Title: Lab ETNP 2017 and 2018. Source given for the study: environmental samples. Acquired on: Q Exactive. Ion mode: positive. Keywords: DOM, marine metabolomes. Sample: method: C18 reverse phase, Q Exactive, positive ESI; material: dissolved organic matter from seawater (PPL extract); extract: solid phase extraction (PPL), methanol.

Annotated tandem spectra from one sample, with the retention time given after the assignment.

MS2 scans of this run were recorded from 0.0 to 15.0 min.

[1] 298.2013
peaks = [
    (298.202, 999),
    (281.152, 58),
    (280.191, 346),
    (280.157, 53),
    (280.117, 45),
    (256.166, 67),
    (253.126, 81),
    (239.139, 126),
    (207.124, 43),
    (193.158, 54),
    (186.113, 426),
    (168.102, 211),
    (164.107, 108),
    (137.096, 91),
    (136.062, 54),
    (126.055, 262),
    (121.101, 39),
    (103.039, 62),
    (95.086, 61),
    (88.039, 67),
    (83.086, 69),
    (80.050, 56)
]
Composition C16H28NO4+; not identified further. Confidence 0.99. tR 2.5 min.
Assigned peaks: 80.050 C5H6N+; 83.086 C6H11+; 88.039 C3H6NO2+; 95.086 C7H11+; 103.039 C4H7O3+; 121.101 C9H13+; 126.055 C6H8NO2+; 137.096 C9H13O+; 164.107 C10H14NO+; 168.102 C9H14NO2+; 186.113 C9H16NO3+; 193.158 C13H21O+; 280.191 C16H26NO3+ loss of H2O; 298.202 C16H28NO4+ precursor

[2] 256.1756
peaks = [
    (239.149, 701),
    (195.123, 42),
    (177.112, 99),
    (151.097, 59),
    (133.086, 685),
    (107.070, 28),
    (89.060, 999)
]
[M+NH4]+ of C10H22O6: pentaethylene glycol, OCCOCCOCCOCCOCCO. Likely class: Organooxygen compounds. Confidence 0.91. tR 2.5 min.
Assigned peaks: 89.060 C4H9O2+; 133.086 C6H13O3+; 151.097 C6H15O4+; 177.112 C8H17O4+ loss of C2H9NO2; 195.123 C8H19O5+ loss of C2H7NO; 239.149 C10H23O6+ loss of NH3
Possible structures for C10H22O6 [M+NH4]+ (probability): pentaethylene glycol, OCCOCCOCCOCCOCCO: 0.91; none of these: 0.09

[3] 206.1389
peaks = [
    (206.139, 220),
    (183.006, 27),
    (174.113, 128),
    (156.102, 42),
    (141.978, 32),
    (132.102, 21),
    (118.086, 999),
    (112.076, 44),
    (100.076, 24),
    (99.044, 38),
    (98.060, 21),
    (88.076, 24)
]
Composition C9H20NO4+; not identified further. Confidence 0.99. tR 1.1 min.
Assigned peaks: 112.076 C6H10NO+ loss of C3H10O3; 118.086 C5H12NO2+ loss of C4H8O2; 156.102 C8H14NO2+ loss of CH6O2; 174.113 C8H16NO3+ loss of CH4O; 206.139 C9H20NO4+ precursor

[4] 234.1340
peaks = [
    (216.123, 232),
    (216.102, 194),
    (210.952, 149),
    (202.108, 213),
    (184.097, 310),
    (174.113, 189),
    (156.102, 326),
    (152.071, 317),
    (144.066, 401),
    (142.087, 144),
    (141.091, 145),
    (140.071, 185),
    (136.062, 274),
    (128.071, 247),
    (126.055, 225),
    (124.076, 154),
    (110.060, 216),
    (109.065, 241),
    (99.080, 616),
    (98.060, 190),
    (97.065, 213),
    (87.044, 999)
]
Ion C10H20NO5+, likely [M+H]+ of C10H19NO5; structure open. Confidence 0.87. tR 2.3 min.
Assigned peaks: 87.044 C4H7O2+; 97.065 C6H9O+; 98.060 C5H8NO+; 99.080 C6H11O+; 109.065 C7H9O+; 110.060 C6H8NO+; 124.076 C7H10NO+; 126.055 C6H8NO2+; 128.071 C6H10NO2+; 140.071 C7H10NO2+ loss of C3H10O3; 141.091 C8H13O2+ loss of C2H7NO3; 142.087 C7H12NO2+ loss of C3H8O3; 144.066 C6H10NO3+ loss of C4H10O2; 152.071 C8H10NO2+ loss of C2H10O3; 156.102 C8H14NO2+ loss of C2H6O3; 174.113 C8H16NO3+ loss of C2H4O2; 184.097 C9H14NO3+ loss of CH6O2; 202.108 C9H16NO4+ loss of CH4O; 216.123 C10H18NO4+ loss of H2O

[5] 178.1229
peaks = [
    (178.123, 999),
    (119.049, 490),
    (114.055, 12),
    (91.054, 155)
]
Composition C11H16NO+; not identified further. Confidence 0.99. tR 0.7 min.
Assigned peaks: 91.054 C7H7+ loss of C4H9NO; 119.049 C8H7O+ loss of C3H9N; 178.123 C11H16NO+ precursor

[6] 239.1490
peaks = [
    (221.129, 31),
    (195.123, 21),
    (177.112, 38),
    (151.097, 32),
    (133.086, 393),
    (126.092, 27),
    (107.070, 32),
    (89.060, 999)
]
Composition C10H23O6+; not identified further. Possibly formed in the source. Confidence 1.00. tR 2.3 min.
Assigned peaks: 89.060 C4H9O2+; 133.086 C6H13O3+

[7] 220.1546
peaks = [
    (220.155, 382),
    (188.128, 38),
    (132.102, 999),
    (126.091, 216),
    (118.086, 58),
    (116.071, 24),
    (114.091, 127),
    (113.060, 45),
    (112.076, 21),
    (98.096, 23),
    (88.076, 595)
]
Composition C10H22NO4+; not identified further. Confidence 1.00. tR 1.4 min.
Assigned peaks: 88.076 C4H10NO+; 113.060 C6H9O2+; 114.091 C6H12NO+; 118.086 C5H12NO2+; 126.091 C7H12NO+ loss of C3H10O3; 132.102 C6H14NO2+ loss of C4H8O2; 220.155 C10H22NO4+ precursor

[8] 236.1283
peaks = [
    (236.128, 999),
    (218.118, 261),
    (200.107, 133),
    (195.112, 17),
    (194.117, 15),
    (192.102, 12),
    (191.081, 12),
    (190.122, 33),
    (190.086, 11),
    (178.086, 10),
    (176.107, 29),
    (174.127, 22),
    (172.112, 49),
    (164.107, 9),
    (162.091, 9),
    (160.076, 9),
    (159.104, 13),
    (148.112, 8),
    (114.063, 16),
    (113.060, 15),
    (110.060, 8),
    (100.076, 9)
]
Composition C13H18NO3+; not identified further. Confidence 1.00. tR 2.4 min.
Assigned peaks: 113.060 C6H9O2+; 172.112 C12H14N+ loss of CH2O2 + H2O; 174.127 C12H16N+ loss of CH2O3; 176.107 C11H14NO+ loss of C2H4O2; 190.086 C11H12NO2+ loss of C2H6O; 190.122 C12H16NO+ loss of CH2O2; 192.102 C11H14NO2+ loss of C2H4O; 194.117 C11H16NO2+ loss of C2H2O; 200.107 C13H14NO+ loss of 2 H2O; 218.118 C13H16NO2+ loss of H2O; 236.128 C13H18NO3+ precursor

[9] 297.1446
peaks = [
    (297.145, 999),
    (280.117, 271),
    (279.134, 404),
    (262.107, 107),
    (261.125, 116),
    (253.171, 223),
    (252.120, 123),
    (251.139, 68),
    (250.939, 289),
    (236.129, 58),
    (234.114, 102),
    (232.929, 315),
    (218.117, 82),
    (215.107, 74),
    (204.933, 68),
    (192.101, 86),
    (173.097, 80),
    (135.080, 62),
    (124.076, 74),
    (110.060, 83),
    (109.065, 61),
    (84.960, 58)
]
Composition C14H21N2O5+; not identified further. Confidence 0.99. tR 2.4 min.
Assigned peaks: 109.065 C7H9O+; 110.060 C6H8NO+; 124.076 C7H10NO+; 135.080 C9H11O+; 173.097 C12H13O+; 192.101 C11H14NO2+; 218.117 C13H16NO2+ loss of CH5NO3; 236.129 C13H18NO3+ loss of CH3NO2; 251.139 C13H19N2O3+ loss of CH2O2; 262.107 C14H16NO4+ loss of H2O + NH3; 279.134 C14H19N2O4+ loss of H2O; 297.145 C14H21N2O5+ precursor

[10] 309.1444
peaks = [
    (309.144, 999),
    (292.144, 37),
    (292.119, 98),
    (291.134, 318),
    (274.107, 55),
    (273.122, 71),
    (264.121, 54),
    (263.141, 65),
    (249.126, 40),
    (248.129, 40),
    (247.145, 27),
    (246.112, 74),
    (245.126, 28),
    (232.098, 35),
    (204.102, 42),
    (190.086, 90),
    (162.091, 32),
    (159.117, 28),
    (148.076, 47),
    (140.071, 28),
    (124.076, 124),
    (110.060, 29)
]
Composition C15H21N2O5+; not identified further. Confidence 0.99. tR 2.7 min.
Assigned peaks: 110.060 C6H8NO+; 124.076 C7H10NO+; 140.071 C7H10NO2+; 148.076 C9H10NO+; 159.117 C12H15+; 162.091 C10H12NO+; 190.086 C11H12NO2+; 204.102 C12H14NO2+; 232.098 C13H14NO3+ loss of C2H7NO2; 246.112 C14H16NO3+ loss of CH5NO2; 247.145 C14H19N2O2+ loss of CH2O3; 248.129 C14H18NO3+ loss of CH3NO2; 291.134 C15H19N2O4+ loss of H2O; 309.144 C15H21N2O5+ precursor

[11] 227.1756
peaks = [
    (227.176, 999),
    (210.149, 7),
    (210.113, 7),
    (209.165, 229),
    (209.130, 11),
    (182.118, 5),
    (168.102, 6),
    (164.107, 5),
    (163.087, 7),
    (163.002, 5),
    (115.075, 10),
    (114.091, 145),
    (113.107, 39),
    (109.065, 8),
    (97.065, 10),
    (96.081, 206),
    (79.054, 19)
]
Composition C12H23N2O2+; not identified further. Confidence 0.99. tR 2.4 min.
Assigned peaks: 79.054 C6H7+; 96.081 C6H10N+; 97.065 C6H9O+; 113.107 C6H13N2+; 114.091 C6H12NO+; 115.075 C6H11O2+; 209.165 C12H21N2O+ loss of H2O; 227.176 C12H23N2O2+ precursor

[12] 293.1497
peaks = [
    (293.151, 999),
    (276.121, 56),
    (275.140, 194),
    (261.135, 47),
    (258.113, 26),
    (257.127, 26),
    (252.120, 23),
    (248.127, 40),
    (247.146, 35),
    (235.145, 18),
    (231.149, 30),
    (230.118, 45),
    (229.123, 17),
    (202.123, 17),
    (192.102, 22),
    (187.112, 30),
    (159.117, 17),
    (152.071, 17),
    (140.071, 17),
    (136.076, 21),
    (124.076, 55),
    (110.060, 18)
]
Composition C15H21N2O4+; not identified further. Confidence 1.00. tR 2.8 min.
Assigned peaks: 110.060 C6H8NO+; 124.076 C7H10NO+; 136.076 C8H10NO+; 140.071 C7H10NO2+; 152.071 C8H10NO2+; 159.117 C12H15+; 187.112 C13H15O+; 192.102 C11H14NO2+; 202.123 C13H16NO+ loss of C2H5NO3; 230.118 C14H16NO2+ loss of CH5NO2; 231.149 C14H19N2O+ loss of CH2O3; 235.145 C13H19N2O2+ loss of C2H2O2; 258.113 C15H16NO3+ loss of H2O + NH3; 275.140 C15H19N2O3+ loss of H2O; 293.151 C15H21N2O4+ precursor
Possible structures for C15H20N2O4 [M+H]+ (probability): Bripiodionen, CC(C)C1OC(=C2C(=O)C(CC(N)=O)N=C2O)C=CC1C: 0.08; Epiderstatin, CC1CC(C)C(O)=NC1=CC(=O)CC1CC(=O)N=C(O)C1: 0.04; none of these: 0.88

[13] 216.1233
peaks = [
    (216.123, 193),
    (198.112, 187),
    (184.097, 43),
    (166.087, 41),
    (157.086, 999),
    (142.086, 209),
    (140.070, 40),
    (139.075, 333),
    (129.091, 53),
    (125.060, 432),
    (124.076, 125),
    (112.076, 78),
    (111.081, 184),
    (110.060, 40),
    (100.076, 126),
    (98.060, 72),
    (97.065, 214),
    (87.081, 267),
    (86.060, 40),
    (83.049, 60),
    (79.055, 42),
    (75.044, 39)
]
Composition C10H18NO4+; not identified further. Confidence 1.00. tR 2.7 min.
Assigned peaks: 79.055 C6H7+; 83.049 C5H7O+; 86.060 C4H8NO+; 87.081 C5H11O+; 97.065 C6H9O+; 98.060 C5H8NO+; 100.076 C5H10NO+; 111.081 C7H11O+; 112.076 C6H10NO+; 124.076 C7H10NO+ loss of C3H8O3; 125.060 C7H9O2+ loss of C3H9NO2; 129.091 C7H13O2+ loss of C3H5NO2; 139.075 C8H11O2+ loss of C2H7NO2; 142.086 C7H12NO2+ loss of C3H6O2; 157.086 C8H13O3+ loss of C2H5NO; 166.087 C9H12NO2+ loss of CH6O2; 184.097 C9H14NO3+ loss of CH4O; 198.112 C10H16NO3+ loss of H2O; 216.123 C10H18NO4+ precursor

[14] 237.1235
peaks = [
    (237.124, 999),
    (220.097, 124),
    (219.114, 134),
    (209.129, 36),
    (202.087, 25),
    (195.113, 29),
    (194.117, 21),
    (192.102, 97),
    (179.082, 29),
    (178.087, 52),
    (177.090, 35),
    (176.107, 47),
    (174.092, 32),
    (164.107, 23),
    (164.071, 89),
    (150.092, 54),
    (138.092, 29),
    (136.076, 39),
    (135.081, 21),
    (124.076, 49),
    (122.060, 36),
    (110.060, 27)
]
Composition C12H17N2O3+; not identified further. Confidence 0.99. tR 2.6 min.
Assigned peaks: 110.060 C6H8NO+; 122.060 C7H8NO+; 124.076 C7H10NO+; 135.081 C9H11O+; 136.076 C8H10NO+; 138.092 C8H12NO+ loss of C4H5NO2; 150.092 C9H12NO+ loss of C3H5NO2; 164.071 C9H10NO2+ loss of C3H7NO; 164.107 C10H14NO+ loss of C2H3NO2; 174.092 C11H12NO+ loss of CH5NO2; 176.107 C11H14NO+ loss of CH3NO2; 178.087 C10H12NO2+ loss of C2H5NO; 179.082 C9H11N2O2+ loss of C3H6O; 192.102 C11H14NO2+ loss of CH3NO; 194.117 C11H16NO2+ loss of HNCO; 195.113 C10H15N2O2+ loss of C2H2O; 202.087 C12H12NO2+ loss of H2O + NH3; 209.129 C11H17N2O2+ loss of CO; 219.114 C12H15N2O2+ loss of H2O; 220.097 C12H14NO3+ loss of NH3; 237.124 C12H17N2O3+ precursor

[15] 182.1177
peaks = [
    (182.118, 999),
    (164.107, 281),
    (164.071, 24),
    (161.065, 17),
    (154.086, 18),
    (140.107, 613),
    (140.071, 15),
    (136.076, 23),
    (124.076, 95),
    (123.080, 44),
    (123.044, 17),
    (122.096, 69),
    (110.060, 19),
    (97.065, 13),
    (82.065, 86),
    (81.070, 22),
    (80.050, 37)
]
Ion C10H16NO2+, likely [M+H]+ of C10H15NO2; structure open. Confidence 0.80. tR 2.8 min.
Assigned peaks: 80.050 C5H6N+; 82.065 C5H8N+; 122.096 C8H12N+ loss of C2H4O2; 123.080 C8H11O+ loss of C2H5NO; 124.076 C7H10NO+ loss of C3H6O; 140.107 C8H14NO+ loss of C2H2O; 164.107 C10H14NO+ loss of H2O; 182.118 C10H16NO2+ precursor

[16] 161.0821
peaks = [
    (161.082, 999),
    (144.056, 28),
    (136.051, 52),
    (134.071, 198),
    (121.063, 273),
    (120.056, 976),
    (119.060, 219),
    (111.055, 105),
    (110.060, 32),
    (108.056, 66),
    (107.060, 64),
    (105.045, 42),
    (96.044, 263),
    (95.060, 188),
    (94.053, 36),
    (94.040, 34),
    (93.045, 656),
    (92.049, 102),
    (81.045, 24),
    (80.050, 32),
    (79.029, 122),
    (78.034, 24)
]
Composition C8H9N4+; not identified further. Confidence 1.00. tR 0.2 min.
Assigned peaks: 79.029 C4H3N2+ loss of C4H6N2; 92.049 C6H6N+ loss of C2H3N3; 93.045 C5H5N2+ loss of C3H4N2; 95.060 C5H7N2+ loss of C3H2N2; 105.045 C6H5N2+ loss of C2H4N2; 107.060 C6H7N2+ loss of C2H2N2; 108.056 C5H6N3+ loss of C3H3N; 119.060 C7H7N2+ loss of CH2N2; 120.056 C6H6N3+ loss of C2H3N; 121.063 C6H7N3+•; 134.071 C7H8N3+ loss of HCN; 161.082 C8H9N4+ precursor

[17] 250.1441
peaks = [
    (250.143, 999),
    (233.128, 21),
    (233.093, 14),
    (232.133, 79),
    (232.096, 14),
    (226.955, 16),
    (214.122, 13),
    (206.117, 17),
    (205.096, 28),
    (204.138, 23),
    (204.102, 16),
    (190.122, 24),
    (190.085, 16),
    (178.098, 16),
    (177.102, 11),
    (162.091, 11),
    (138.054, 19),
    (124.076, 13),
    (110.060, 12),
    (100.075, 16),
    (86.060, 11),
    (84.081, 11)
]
Composition C14H20NO3+; not identified further. Confidence 0.97. tR 2.2 min.
Assigned peaks: 84.081 C5H10N+; 86.060 C4H8NO+; 100.075 C5H10NO+; 110.060 C6H8NO+; 124.076 C7H10NO+; 138.054 C7H8NO2+; 162.091 C10H12NO+ loss of C4H8O2; 204.102 C12H14NO2+ loss of C2H6O; 204.138 C13H18NO+ loss of CH2O2; 206.117 C12H16NO2+ loss of C2H4O; 214.122 C14H16NO+ loss of 2 H2O; 232.133 C14H18NO2+ loss of H2O; 250.143 C14H20NO3+ precursor

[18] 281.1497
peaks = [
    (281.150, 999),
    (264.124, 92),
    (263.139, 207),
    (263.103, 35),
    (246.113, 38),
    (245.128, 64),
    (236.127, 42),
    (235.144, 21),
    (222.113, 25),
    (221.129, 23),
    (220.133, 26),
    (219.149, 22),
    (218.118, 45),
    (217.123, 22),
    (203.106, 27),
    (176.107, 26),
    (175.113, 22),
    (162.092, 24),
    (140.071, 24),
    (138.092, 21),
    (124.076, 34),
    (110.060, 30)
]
Composition C14H21N2O4+; not identified further. Confidence 0.95. tR 2.5 min.
Assigned peaks: 110.060 C6H8NO+; 124.076 C7H10NO+; 138.092 C8H12NO+; 140.071 C7H10NO2+; 162.092 C10H12NO+; 175.113 C12H15O+; 176.107 C11H14NO+; 203.106 C13H15O2+ loss of CH6N2O2; 218.118 C13H16NO2+ loss of CH5NO2; 219.149 C13H19N2O+ loss of CH2O3; 220.133 C13H18NO2+ loss of CH3NO2; 221.129 C12H17N2O2+ loss of C2H4O2; 222.113 C12H16NO3+ loss of C2H5NO; 235.144 C13H19N2O2+ loss of CH2O2; 245.128 C14H17N2O2+ loss of 2 H2O; 246.113 C14H16NO3+ loss of H2O + NH3; 263.139 C14H19N2O3+ loss of H2O; 281.150 C14H21N2O4+ precursor

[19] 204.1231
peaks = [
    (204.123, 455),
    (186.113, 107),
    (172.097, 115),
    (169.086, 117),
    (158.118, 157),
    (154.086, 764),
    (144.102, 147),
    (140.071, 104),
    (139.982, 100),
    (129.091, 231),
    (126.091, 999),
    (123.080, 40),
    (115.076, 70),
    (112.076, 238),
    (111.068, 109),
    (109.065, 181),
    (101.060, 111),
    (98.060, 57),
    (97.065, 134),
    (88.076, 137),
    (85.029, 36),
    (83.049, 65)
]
Composition C9H18NO4+; not identified further. Confidence 1.00. tR 2.3 min.
Assigned peaks: 83.049 C5H7O+; 88.076 C4H10NO+; 97.065 C6H9O+; 98.060 C5H8NO+; 101.060 C5H9O2+; 109.065 C7H9O+ loss of C2H9NO3; 112.076 C6H10NO+ loss of C3H8O3; 115.076 C6H11O2+ loss of C3H7NO2; 123.080 C8H11O+ loss of CH7NO3; 126.091 C7H12NO+ loss of C2H6O3; 129.091 C7H13O2+ loss of C2H5NO2; 140.071 C7H10NO2+ loss of C2H8O2; 144.102 C7H14NO2+ loss of C2H4O2; 154.086 C8H12NO2+ loss of CH6O2; 158.118 C8H16NO2+ loss of CH2O2; 169.086 C9H13O3+ loss of H2O + NH3; 172.097 C8H14NO3+ loss of CH4O; 186.113 C9H16NO3+ loss of H2O; 204.123 C9H18NO4+ precursor
